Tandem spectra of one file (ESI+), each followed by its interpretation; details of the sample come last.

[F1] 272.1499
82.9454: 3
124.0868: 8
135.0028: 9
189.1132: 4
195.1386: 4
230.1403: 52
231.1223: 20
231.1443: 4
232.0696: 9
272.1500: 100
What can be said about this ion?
The ion is C14H18N5O+. This ion alone may not settle the call. It comes off at 315 s.
Peak formulas, by exact mass: m/z 272.1500 precursor; m/z 230.1403 C12H16N5+ (C2H2O lost); m/z 189.1132 C10H13N4+ (C4H5NO lost); m/z 124.0868 C6H10N3+

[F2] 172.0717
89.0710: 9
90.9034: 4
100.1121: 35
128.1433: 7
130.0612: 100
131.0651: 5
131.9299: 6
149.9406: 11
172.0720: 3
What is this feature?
Ion C6H10N3O3+, likely [M+H]+ of C6H9N3O3; structure open. It comes off at 325 s.
Peak formulas, by exact mass: m/z 172.0720 precursor; m/z 130.0612 C4H8N3O2+ (C2H2O lost); m/z 89.0710 C3H9N2O+ (C3HNO2 lost)

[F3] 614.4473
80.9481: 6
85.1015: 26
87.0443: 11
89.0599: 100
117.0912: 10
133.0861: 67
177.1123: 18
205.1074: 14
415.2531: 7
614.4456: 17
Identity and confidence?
Ion C30H64NO11+, likely [M+NH4]+ of C30H60O11; structure open. Likely class: Carboxylic acids and derivatives. It comes off at 330 s.
Peak formulas, by exact mass: m/z 614.4456 precursor; m/z 415.2531 C18H39O10+; m/z 205.1074 C9H17O5+; m/z 177.1123 C8H17O4+; m/z 133.0861 C6H13O3+; m/z 117.0912 C6H13O2+; m/z 89.0599 C4H9O2+; m/z 87.0443 C4H7O2+; m/z 85.1015 C6H13+
Structure candidates for C30H60O11 [M+NH4]+, most likely first: CCCCCCCCCCCOCCOCCOCCOCCOCCOCCOCCOCCOCCC(=O)O (in silico), p=11%; CCCCCCCCCCCC(=O)OCCOCCOCCOCCOCCOCCOCCOCCOCCO, p=6%; CCCCCCCCCCCOCCOCCOCCOCCOCCOCCOCCOCCOCC(=O)OC (in silico), p=6%; not listed, p=77%

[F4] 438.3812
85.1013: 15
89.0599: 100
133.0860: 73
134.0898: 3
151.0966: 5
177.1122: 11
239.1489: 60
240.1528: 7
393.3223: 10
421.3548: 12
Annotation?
Ion C23H52NO6+, likely [M+NH4]+ of C23H48O6; structure open. It comes off at 334 s.
Peak formulas, by exact mass: m/z 421.3548 C23H49O6+ (NH3 lost); m/z 393.3223 C21H45O6+ (C2H7N lost); m/z 239.1489 C10H23O6+; m/z 151.0966 C6H15O4+; m/z 85.1013 C6H13+
Structure candidates for C23H48O6 [M+NH4]+, most likely first: 2-[2-[2-[2-(2-tridecoxyethoxy)ethoxy]ethoxy]ethoxy]ethanol, CCCCCCCCCCCCCOCCOCCOCCOCCOCCO, p=30%; not listed, p=70%

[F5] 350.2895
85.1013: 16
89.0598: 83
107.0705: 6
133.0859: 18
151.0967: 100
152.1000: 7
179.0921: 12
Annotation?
Ion C18H40NO5+, likely [M+NH4]+ of C18H36O5; structure open. It comes off at 335 s.
Peak formulas, by exact mass: m/z 179.0921 C7H15O5+; m/z 151.0967 C6H15O4+; m/z 107.0705 C4H11O3+; m/z 85.1013 C6H13+
Structure candidates for C18H36O5 [M+NH4]+, most likely first: CCCCCCCCCCCOCCOCCOCCOC=O (in silico), p=15%; not listed, p=85%

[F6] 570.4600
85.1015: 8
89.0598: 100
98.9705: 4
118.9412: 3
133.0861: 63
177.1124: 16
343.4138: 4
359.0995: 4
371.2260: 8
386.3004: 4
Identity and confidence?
Ion C29H64NO9+, likely [M+NH4]+ of C29H60O9; structure open. It comes off at 335 s.
Peak formulas, by exact mass: m/z 371.2260 C16H35O9+; m/z 177.1124 C8H17O4+; m/z 133.0861 C6H13O3+; m/z 89.0598 C4H9O2+; m/z 85.1015 C6H13+
Structure candidates for C29H60O9 [M+NH4]+, most likely first: CCCCCCCCCCCC(C)OCCOCCOCCOCCOCCOCCOCCOCCO, p=26%; CCCCCCCCCCCCCOCCOCCOCCOCCOCCOCCOCCOCCO, p=14%; CCCCCCCCCCC(CC)OCCOCCOCCOCCOCCOCCOCCOCCO (in silico), p=4%; CCCCCCC(CCCCCC)OCCOCCOCCOCCOCCOCCOCCOCCO (in silico), p=3%; not listed, p=53%

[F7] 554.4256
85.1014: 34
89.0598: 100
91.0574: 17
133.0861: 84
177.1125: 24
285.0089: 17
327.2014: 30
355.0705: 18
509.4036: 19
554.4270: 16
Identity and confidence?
Ion C28H60NO9+, likely [M+NH4]+ of C28H56O9; structure open. It comes off at 339 s.
Peak formulas, by exact mass: m/z 554.4270 precursor; m/z 509.4036 C27H57O8+ (CH3NO lost); m/z 327.2014 C14H31O8+; m/z 177.1125 C8H17O4+; m/z 133.0861 C6H13O3+; m/z 89.0598 C4H9O2+; m/z 85.1014 C6H13+
Structure candidates for C28H56O9 [M+NH4]+, most likely first: CCCCCCCCCCCCCOCCOCCOCCOCCOCCOCCOCCOC=O (in silico), p=14%; not listed, p=86%

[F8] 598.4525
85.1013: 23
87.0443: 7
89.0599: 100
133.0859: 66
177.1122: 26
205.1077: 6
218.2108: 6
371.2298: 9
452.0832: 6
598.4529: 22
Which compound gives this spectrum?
Ion C30H64NO10+, likely [M+NH4]+ of C30H60O10; structure open. It comes off at 339 s.
Peak formulas, by exact mass: m/z 598.4529 precursor; m/z 371.2298 C16H35O9+; m/z 218.2108 C12H28NO2+; m/z 205.1077 C9H17O5+; m/z 177.1122 C8H17O4+; m/z 133.0859 C6H13O3+; m/z 89.0599 C4H9O2+; m/z 87.0443 C4H7O2+; m/z 85.1013 C6H13+
Structure candidates for C30H60O10 [M+NH4]+, most likely first: CCCCCCCCCCCCCC(=O)OCCOCCOCCOCCOCCOCCOCCOCCO, p=22%; not listed, p=78%

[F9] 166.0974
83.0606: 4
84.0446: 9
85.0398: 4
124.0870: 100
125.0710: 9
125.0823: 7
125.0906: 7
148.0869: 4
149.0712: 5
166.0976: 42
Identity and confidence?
The ion is C8H12N3O+. It comes off at 340 s.
Peak formulas, by exact mass: m/z 166.0976 precursor; m/z 149.0712 C8H9N2O+ (NH3 lost); m/z 148.0869 C8H10N3+ (H2O lost); m/z 125.0710 C6H9N2O+ (C2H3N lost); m/z 124.0870 C6H10N3+ (C2H2O lost); m/z 84.0446 C4H6NO+ (C4H6N2 lost)

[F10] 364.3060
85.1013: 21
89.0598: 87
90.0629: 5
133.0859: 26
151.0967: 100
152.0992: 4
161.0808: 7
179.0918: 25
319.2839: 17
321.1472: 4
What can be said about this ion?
Ion C19H42NO5+, likely [M+NH4]+ of C19H38O5; structure open. It comes off at 340 s.
Peak formulas, by exact mass: m/z 319.2839 C18H39O4+ (CH3NO lost); m/z 179.0918 C7H15O5+; m/z 161.0808 C7H13O4+; m/z 151.0967 C6H15O4+; m/z 85.1013 C6H13+
Structure candidates for C19H38O5 [M+NH4]+, most likely first: 2-[2-(2-dodecoxyethoxy)ethoxy]ethyl formate, CCCCCCCCCCCCOCCOCCOCCOC=O, p=30%; not listed, p=70%

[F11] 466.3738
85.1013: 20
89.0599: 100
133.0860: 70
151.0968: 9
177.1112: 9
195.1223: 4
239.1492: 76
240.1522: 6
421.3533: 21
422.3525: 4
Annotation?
Ion C24H52NO7+, likely [M+NH4]+ of C24H48O7; structure open. It comes off at 340 s.
Peak formulas, by exact mass: m/z 421.3533 C23H49O6+ (CH3NO lost); m/z 239.1492 C10H23O6+; m/z 151.0968 C6H15O4+; m/z 85.1013 C6H13+

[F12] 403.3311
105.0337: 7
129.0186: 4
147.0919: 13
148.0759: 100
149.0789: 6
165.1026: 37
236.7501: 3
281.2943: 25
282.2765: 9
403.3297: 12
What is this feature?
Ion C25H43N2O2+, likely [M+H]+ of C25H42N2O2; structure open. Likely class: Benzene and substituted derivatives. It comes off at 342 s.
Peak formulas, by exact mass: m/z 403.3297 precursor; m/z 281.2943 C18H37N2+; m/z 165.1026 C9H13N2O+; m/z 148.0759 C9H10NO+; m/z 147.0919 C9H11N2+; m/z 105.0337 C7H5O+

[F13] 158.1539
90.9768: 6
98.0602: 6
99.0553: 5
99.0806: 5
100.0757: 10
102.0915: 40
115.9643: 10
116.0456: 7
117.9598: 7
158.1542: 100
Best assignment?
Ion C9H20NO+, likely [M+H]+ of C9H19NO; structure open. It comes off at 342 s.
Peak formulas, by exact mass: m/z 158.1542 precursor; m/z 102.0915 C5H12NO+ (C4H8 lost); m/z 100.0757 C5H10NO+ (C4H10 lost); m/z 99.0806 C6H11O+ (C3H9N lost)

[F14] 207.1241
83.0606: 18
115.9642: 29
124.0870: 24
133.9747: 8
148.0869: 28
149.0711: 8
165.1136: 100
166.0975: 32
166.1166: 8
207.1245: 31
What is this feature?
The ion is C10H15N4O+. It comes off at 344 s.
Peak formulas, by exact mass: m/z 207.1245 precursor; m/z 166.0975 C8H12N3O+ (C2H3N lost); m/z 165.1136 C8H13N4+ (C2H2O lost); m/z 149.0711 C8H9N2O+ (C2H6N2 lost); m/z 148.0869 C8H10N3+ (C2H5NO lost); m/z 124.0870 C6H10N3+ (C4H5NO lost); m/z 83.0606 C4H7N2+

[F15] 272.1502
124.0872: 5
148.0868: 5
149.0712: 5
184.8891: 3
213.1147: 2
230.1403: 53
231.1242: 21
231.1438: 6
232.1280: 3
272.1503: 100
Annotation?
The ion is C14H18N5O+. This ion alone may not settle the call. It comes off at 347 s.
Peak formulas, by exact mass: m/z 272.1503 precursor; m/z 231.1242 C12H15N4O+ (C2H3N lost); m/z 230.1403 C12H16N5+ (C2H2O lost); m/z 149.0712 C8H9N2O+; m/z 148.0868 C8H10N3+; m/z 124.0872 C6H10N3+

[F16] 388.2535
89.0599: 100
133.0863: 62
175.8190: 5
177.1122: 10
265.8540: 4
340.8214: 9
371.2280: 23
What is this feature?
Octaethylene glycol, OCCOCCOCCOCCOCCOCCOCCOCCO or a close isomer (C16H34O9, [M+NH4]+). It comes off at 430 s.
Peak formulas, by exact mass: m/z 371.2280 C16H35O9+ (NH3 lost); m/z 177.1122 C8H17O4+; m/z 133.0863 C6H13O3+; m/z 89.0599 C4H9O2+
Structure candidates for C16H34O9 [M+NH4]+, most likely first: Octaethylene glycol, OCCOCCOCCOCCOCCOCCOCCOCCO, p=45%; not listed, p=55%

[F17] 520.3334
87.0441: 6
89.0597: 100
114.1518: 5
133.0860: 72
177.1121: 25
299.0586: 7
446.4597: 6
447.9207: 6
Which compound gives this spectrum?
undecaethylene glycol, OCCOCCOCCOCCOCCOCCOCCOCCOCCOCCOCCO or a close isomer (C22H46O12, [M+NH4]+). Likely class: Organooxygen compounds. It comes off at 437 s.
Peak formulas, by exact mass: m/z 177.1121 C8H17O4+; m/z 133.0860 C6H13O3+; m/z 89.0597 C4H9O2+; m/z 87.0441 C4H7O2+
Structure candidates for C22H46O12 [M+NH4]+, most likely first: undecaethylene glycol, OCCOCCOCCOCCOCCOCCOCCOCCOCCOCCOCCO, p=47%; not listed, p=53%

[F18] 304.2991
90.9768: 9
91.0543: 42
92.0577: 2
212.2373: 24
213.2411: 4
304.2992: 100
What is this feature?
Benzododecinium, CCCCCCCCCCCC[N+](C)(C)Cc1ccccc1 or a close isomer (C21H38N, [M]+). It comes off at 525 s.
Peak formulas, by exact mass: m/z 304.2992 precursor; m/z 212.2373 C14H30N+ (C7H8 lost); m/z 91.0543 C7H7+
Structure candidates for C21H38N [M]+, most likely first: Benzododecinium, CCCCCCCCCCCC[N+](C)(C)Cc1ccccc1, p=46%; not listed, p=54%

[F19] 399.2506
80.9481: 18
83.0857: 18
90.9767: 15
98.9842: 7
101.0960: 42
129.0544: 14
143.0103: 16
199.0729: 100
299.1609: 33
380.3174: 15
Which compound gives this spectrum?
Formula C18H39O7P, ion [M+H]+. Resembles Tri(butoxyethyl)phosphate (CCCCOCCOP(=O)(OCCOCCCC)OCCOCCCC) but not peak for peak; possibly an isomer. It comes off at 534 s.
Peak formulas, by exact mass: m/z 299.1609 C12H28O6P+; m/z 199.0729 C6H16O5P+; m/z 143.0103 C2H8O5P+; m/z 101.0960 C6H13O+; m/z 98.9842 H4O4P+; m/z 83.0857 C6H11+

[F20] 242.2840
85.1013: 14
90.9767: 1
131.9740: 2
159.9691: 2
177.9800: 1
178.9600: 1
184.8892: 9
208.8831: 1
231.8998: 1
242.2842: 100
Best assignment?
The ion is C16H36N+. It comes off at 547 s.
Peak formulas, by exact mass: m/z 242.2842 precursor; m/z 85.1013 C6H13+

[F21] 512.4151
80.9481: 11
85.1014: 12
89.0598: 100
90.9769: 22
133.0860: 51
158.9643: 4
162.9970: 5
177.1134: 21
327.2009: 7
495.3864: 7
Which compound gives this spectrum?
Ion C26H58NO8+, likely [M+NH4]+ of C26H54O8; structure open. It comes off at 550 s.
Peak formulas, by exact mass: m/z 495.3864 C26H55O8+ (NH3 lost); m/z 327.2009 C14H31O8+; m/z 177.1134 C8H17O4+; m/z 133.0860 C6H13O3+; m/z 89.0598 C4H9O2+; m/z 85.1014 C6H13+
Structure candidates for C26H54O8 [M+NH4]+, most likely first: Dodecylheptaglycol, CCCCCCCCCCCCOCCOCCOCCOCCOCCOCCOCCO, p=30%; not listed, p=70%

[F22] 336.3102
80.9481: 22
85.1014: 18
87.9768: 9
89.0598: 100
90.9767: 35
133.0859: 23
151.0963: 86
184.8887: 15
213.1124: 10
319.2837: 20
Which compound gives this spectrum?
Triethylene Glycol Monododecyl Ether, CCCCCCCCCCCCOCCOCCOCCO or a close isomer (C18H38O4, [M+NH4]+). It comes off at 553 s.
Peak formulas, by exact mass: m/z 319.2837 C18H39O4+ (NH3 lost); m/z 151.0963 C6H15O4+; m/z 85.1014 C6H13+
Structure candidates for C18H38O4 [M+NH4]+, most likely first: Triethylene Glycol Monododecyl Ether, CCCCCCCCCCCCOCCOCCOCCO, p=47%; 2-[2-(2-dodecan-2-yloxyethoxy)ethoxy]ethanol, CCCCCCCCCCC(C)OCCOCCOCCO, p=5%; 2-[2-(2-dodecan-3-yloxyethoxy)ethoxy]ethanol, CCCCCCCCCC(CC)OCCOCCOCCO, p=4%; not listed, p=44%

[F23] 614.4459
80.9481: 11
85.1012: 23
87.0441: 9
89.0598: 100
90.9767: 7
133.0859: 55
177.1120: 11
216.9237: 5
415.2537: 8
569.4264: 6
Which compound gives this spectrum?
Ion C30H64NO11+, likely [M+NH4]+ of C30H60O11; structure open. Likely class: Carboxylic acids and derivatives. It comes off at 554 s.
Peak formulas, by exact mass: m/z 569.4264 C29H61O10+ (CH3NO lost); m/z 415.2537 C18H39O10+; m/z 177.1120 C8H17O4+; m/z 133.0859 C6H13O3+; m/z 89.0598 C4H9O2+; m/z 87.0441 C4H7O2+; m/z 85.1012 C6H13+
Structure candidates for C30H60O11 [M+NH4]+, most likely first: CCCCCCCCCCCOCCOCCOCCOCCOCCOCCOCCOCCOCCC(=O)O (in silico), p=11%; CCCCCCCCCCCC(=O)OCCOCCOCCOCCOCCOCCOCCOCCOCCO, p=6%; CCCCCCCCCCCOCCOCCOCCOCCOCCOCCOCCOCCOCC(=O)OC (in silico), p=6%; not listed, p=77%

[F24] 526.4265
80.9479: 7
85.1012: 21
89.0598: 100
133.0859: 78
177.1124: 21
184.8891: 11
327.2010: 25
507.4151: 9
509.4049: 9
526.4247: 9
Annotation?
Ion C27H60NO8+, likely [M+NH4]+ of C27H56O8; structure open. It comes off at 556 s.
Peak formulas, by exact mass: m/z 509.4049 C27H57O8+ (NH3 lost); m/z 327.2010 C14H31O8+; m/z 85.1012 C6H13+
Structure candidates for C27H56O8 [M+NH4]+, most likely first: CCCCCCCCCCCCCOCCOCCOCCOCCOCCOCCOCCO, p=19%; CCCCCCCCCCCC(C)OCCOCCOCCOCCOCCOCCOCCO (in silico), p=10%; not listed, p=71%

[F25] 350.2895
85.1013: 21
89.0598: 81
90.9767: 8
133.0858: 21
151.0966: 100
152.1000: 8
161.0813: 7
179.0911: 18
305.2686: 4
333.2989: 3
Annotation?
Ion C18H40NO5+, likely [M+NH4]+ of C18H36O5; structure open. It comes off at 560 s.
Peak formulas, by exact mass: m/z 179.0911 C7H15O5+; m/z 161.0813 C7H13O4+; m/z 151.0966 C6H15O4+; m/z 85.1013 C6H13+
Structure candidates for C18H36O5 [M+NH4]+, most likely first: CCCCCCCCCCCOCCOCCOCCOC=O (in silico), p=15%; not listed, p=85%

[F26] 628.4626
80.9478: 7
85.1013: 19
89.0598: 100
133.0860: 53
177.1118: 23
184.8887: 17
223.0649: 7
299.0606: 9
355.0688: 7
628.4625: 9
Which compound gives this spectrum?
Ion C31H66NO11+, likely [M+NH4]+ of C31H62O11; structure open. It comes off at 560 s.
Peak formulas, by exact mass: m/z 628.4625 precursor; m/z 177.1118 C8H17O4+; m/z 133.0860 C6H13O3+; m/z 89.0598 C4H9O2+; m/z 85.1013 C6H13+
Structure candidates for C31H62O11 [M+NH4]+, most likely first: CCCCCCCCCCOCCOCCOCCOCCOCCOCCOCCOCCOCCC(=O)OCC, p=7%; CCCCCCCCCCCCOCCOCCOCCOCCOCCOCCOCCOCCOCCC(=O)O, p=6%; CCCCCCOCCOCCOCCOCCOCCOCCOCCOCCOCCOC(=O)CCCCCC, p=4%; not listed, p=83%

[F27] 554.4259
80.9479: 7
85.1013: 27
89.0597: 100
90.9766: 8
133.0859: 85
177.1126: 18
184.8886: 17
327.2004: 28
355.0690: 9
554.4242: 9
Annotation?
Ion C28H60NO9+, likely [M+NH4]+ of C28H56O9; structure open. Likely class: Carboxylic acids and derivatives. It comes off at 566 s.
Peak formulas, by exact mass: m/z 554.4242 precursor; m/z 327.2004 C14H31O8+; m/z 177.1126 C8H17O4+; m/z 133.0859 C6H13O3+; m/z 89.0597 C4H9O2+; m/z 85.1013 C6H13+
Structure candidates for C28H56O9 [M+NH4]+, most likely first: CCCCCCCCCCCCCOCCOCCOCCOCCOCCOCCOCCOC=O (in silico), p=14%; not listed, p=86%

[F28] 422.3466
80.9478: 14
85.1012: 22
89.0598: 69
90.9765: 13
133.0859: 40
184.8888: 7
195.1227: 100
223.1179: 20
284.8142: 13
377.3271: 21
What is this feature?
Ion C22H48NO6+, likely [M+NH4]+ of C22H44O6; structure open. Likely class: Carboxylic acids and derivatives. It comes off at 568 s.
Peak formulas, by exact mass: m/z 377.3271 C21H45O5+ (CH3NO lost); m/z 223.1179 C9H19O6+; m/z 195.1227 C8H19O5+; m/z 85.1012 C6H13+
Structure candidates for C22H44O6 [M+NH4]+, most likely first: CCCCCCCCCCCCCOCCOCCOCCOCCOC=O (in silico), p=12%; not listed, p=88%

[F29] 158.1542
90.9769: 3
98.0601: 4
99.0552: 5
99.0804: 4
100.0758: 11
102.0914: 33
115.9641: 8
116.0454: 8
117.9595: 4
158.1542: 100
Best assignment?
Ion C9H20NO+, likely [M+H]+ of C9H19NO; structure open. It comes off at 582 s.
Peak formulas, by exact mass: m/z 158.1542 precursor; m/z 102.0914 C5H12NO+ (C4H8 lost); m/z 100.0758 C5H10NO+ (C4H10 lost); m/z 99.0804 C6H11O+ (C3H9N lost)

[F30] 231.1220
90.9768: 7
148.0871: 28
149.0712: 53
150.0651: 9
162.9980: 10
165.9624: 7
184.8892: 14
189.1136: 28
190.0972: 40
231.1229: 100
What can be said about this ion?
The ion is C12H15N4O+. It comes off at 588 s.
Peak formulas, by exact mass: m/z 231.1229 precursor; m/z 190.0972 C10H12N3O+ (C2H3N lost); m/z 189.1136 C10H13N4+ (C2H2O lost); m/z 149.0712 C8H9N2O+ (C4H6N2 lost); m/z 148.0871 C8H10N3+ (C4H5NO lost)

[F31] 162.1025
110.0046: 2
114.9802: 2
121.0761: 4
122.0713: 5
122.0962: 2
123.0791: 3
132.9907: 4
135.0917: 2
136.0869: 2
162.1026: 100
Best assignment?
The ion is C9H12N3+. It comes off at 590 s.
Peak formulas, by exact mass: m/z 162.1026 precursor; m/z 136.0869 C7H10N3+ (C2H2 lost); m/z 135.0917 C8H11N2+ (HCN lost); m/z 123.0791 C6H9N3+•; m/z 122.0962 C8H12N+ (CN2 lost); m/z 122.0713 C6H8N3+ (C3H4 lost); m/z 121.0761 C7H9N2+ (C2H3N lost)

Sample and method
Instrument: Q Exactive
Run details: run type: blank
Study: ONR MouseStudy
